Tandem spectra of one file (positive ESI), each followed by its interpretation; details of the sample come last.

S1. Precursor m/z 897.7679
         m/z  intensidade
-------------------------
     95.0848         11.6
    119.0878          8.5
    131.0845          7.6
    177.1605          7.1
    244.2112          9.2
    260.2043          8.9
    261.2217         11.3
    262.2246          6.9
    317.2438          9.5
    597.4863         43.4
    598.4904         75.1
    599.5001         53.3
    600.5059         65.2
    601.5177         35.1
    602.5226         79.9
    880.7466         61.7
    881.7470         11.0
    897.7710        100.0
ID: Best formula C56H97NO6 as [M+NH4]+; not identified further.
Assigned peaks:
- m/z 897.7710 C56H101N2O6+ precursor
- m/z 317.2438 C16H33N2O4+
- m/z 261.2217 C18H29O+
- m/z 177.1605 C8H21N2O2+
- m/z 131.0845 C10H11+
- m/z 95.0848 C7H11+

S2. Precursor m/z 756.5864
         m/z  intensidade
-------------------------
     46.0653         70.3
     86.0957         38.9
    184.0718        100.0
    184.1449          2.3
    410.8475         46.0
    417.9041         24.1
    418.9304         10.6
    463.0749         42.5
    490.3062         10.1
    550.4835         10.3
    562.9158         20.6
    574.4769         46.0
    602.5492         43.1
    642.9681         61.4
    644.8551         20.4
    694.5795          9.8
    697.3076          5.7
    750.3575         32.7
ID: Precursor ion composition C43H83NO7P+; no structure assigned.
Assigned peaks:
- m/z 602.5492 C39H72NO3+
- m/z 550.4835 C34H64NO4+
- m/z 184.0718 C5H15NO4P+
- m/z 86.0957 C5H12N+
- m/z 46.0653 C2H8N+

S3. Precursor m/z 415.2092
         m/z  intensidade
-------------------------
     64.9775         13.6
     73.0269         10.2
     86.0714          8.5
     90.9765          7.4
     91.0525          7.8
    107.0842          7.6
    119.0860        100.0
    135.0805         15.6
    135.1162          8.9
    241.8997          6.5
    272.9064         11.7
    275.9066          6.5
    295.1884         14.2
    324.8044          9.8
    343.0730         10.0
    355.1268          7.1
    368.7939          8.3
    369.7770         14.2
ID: The ion is C22H32NaO6+.
Assigned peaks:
- m/z 135.1162 C10H15+
- m/z 135.0805 C9H11O+
- m/z 119.0860 C9H11+
- m/z 107.0842 C8H11+

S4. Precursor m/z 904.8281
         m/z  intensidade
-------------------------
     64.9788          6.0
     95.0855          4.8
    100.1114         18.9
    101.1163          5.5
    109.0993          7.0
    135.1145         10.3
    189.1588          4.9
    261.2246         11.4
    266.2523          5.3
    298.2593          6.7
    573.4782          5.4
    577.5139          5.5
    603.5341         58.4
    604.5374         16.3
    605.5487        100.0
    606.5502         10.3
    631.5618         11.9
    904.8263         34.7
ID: The ion is C57H110NO6+.
Assigned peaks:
- m/z 904.8263 C57H110NO6+ precursor
- m/z 631.5618 C41H75O4+
- m/z 605.5487 C39H73O4+
- m/z 603.5341 C39H71O4+
- m/z 577.5139 C37H69O4+
- m/z 95.0855 C7H11+

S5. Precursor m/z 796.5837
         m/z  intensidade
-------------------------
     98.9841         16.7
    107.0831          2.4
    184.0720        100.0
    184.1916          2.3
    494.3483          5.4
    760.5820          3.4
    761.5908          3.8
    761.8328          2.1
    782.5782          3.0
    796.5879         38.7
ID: The ion is C45H83NO8P+.
Assigned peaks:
- m/z 796.5879 C45H83NO8P+ precursor
- m/z 184.0720 C5H15NO4P+
- m/z 98.9841 H4O4P+

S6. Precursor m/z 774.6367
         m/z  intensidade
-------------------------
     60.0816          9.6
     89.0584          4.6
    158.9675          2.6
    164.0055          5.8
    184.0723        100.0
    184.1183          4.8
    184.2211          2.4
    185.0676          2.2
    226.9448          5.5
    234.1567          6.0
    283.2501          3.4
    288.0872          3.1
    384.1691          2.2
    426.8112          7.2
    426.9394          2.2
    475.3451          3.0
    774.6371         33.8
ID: [M+H]+ of PC O-36:1, C44H88NO7P (rule-based lipid annotation).
Assigned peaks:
- m/z 774.6371 C44H89NO7P+ precursor
- m/z 184.0723 C5H15NO4P+
- m/z 60.0816 C3H10N+

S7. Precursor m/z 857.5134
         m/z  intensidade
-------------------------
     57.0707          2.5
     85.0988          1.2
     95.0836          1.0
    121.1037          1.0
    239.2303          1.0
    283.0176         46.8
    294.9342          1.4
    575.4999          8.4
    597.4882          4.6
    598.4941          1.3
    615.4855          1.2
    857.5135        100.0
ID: C43H79NaO13P+; most likely C43H79O13P as [M+Na]+. No structure assigned. Class: Glycerophospholipids.
Assigned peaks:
- m/z 857.5135 C43H79NaO13P+ precursor
- m/z 283.0176 C6H13NaO9P+
- m/z 57.0707 C4H9+

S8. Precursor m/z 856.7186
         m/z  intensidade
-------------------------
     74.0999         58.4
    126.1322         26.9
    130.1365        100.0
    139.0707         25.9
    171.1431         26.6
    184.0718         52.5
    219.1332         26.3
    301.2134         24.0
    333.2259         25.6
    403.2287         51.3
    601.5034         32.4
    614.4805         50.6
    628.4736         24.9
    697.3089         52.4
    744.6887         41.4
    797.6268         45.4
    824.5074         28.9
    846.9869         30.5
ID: ether phosphatidylcholine; PC O-42:2; C50H98NO7P; [M+H]+. Only the total of carbons and double bonds is known.
Assigned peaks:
- m/z 744.6887 C48H90NO4+
- m/z 628.4736 C35H67NO6P+
- m/z 184.0718 C5H15NO4P+

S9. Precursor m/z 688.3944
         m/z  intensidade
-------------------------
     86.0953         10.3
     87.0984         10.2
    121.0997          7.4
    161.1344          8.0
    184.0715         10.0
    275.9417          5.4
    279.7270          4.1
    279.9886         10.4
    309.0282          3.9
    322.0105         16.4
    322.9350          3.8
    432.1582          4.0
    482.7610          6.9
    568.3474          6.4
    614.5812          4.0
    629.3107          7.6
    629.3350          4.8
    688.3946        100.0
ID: Fragments are those of a phosphatidylcholine. Mass fits PC 30:9, C38H58NO8P, as [M+H]+. Only the total of carbons and double bonds is known.
Assigned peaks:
- m/z 688.3946 C38H59NO8P+ precursor
- m/z 568.3474 C31H53O7P+•
- m/z 432.1582 C22H27NO6P+
- m/z 322.0105 C13H9NO7P+
- m/z 184.0715 C9H12O4+•
- m/z 86.0953 C5H12N+

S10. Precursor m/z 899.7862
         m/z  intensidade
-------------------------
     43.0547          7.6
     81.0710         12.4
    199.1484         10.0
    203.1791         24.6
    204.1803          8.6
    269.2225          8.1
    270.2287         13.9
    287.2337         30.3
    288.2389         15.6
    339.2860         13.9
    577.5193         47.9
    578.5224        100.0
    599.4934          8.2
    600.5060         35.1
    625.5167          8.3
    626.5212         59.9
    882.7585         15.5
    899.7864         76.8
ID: Level 4: C56H99NO6 | [M+NH4]+.
Assigned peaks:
- m/z 899.7864 C56H103N2O6+ precursor
- m/z 882.7585 C56H100NO6+ (NH3 lost)
- m/z 577.5193 C37H69O4+
- m/z 287.2337 C15H31N2O3+
- m/z 269.2225 C15H29N2O2+
- m/z 203.1791 C15H23+
- m/z 199.1484 C15H19+
- m/z 81.0710 C6H9+
- m/z 43.0547 C3H7+

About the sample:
Organism or sample type: Homo sapiens
Mass spectrometer: 6545 Q-TOF LC/MS
Data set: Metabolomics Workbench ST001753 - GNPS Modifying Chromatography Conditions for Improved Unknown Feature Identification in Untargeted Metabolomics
Keywords: GNPS
MassIVE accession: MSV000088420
